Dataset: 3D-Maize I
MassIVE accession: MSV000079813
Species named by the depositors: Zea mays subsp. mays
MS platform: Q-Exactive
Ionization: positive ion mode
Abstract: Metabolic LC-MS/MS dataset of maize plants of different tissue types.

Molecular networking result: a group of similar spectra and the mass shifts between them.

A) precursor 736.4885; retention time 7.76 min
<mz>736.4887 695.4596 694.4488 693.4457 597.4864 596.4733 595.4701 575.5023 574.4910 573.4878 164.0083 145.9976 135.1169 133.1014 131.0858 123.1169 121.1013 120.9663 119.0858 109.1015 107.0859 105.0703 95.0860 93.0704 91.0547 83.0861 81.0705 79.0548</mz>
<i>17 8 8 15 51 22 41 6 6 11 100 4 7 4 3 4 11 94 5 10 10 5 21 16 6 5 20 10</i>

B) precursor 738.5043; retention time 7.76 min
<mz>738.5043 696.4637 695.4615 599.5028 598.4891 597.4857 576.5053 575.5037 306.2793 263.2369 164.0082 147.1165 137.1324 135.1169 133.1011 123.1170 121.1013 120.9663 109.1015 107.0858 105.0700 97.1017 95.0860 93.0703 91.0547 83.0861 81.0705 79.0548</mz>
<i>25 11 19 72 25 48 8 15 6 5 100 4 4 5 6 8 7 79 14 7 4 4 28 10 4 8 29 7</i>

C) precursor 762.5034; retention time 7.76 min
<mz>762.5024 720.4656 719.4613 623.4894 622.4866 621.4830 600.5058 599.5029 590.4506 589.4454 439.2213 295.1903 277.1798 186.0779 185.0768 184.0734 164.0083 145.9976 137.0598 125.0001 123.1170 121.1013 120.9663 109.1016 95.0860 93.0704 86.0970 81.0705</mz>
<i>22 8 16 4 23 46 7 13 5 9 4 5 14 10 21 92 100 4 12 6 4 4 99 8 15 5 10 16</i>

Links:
B vs A: delta m/z 2.0158, +H2
C vs B: delta m/z 23.9990, +C2

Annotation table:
B: C39H74NNaO8P+; most likely C39H74NO8P as [M+Na]+. No structure assigned. (p = 0.95)
A: [M+Na]+ of PE 34:3, C39H72NO8P. Another ion of the same compound would help confirm this.
C: Composition C41H74NNaO8P+; not identified further. Class: Glycerophospholipids.
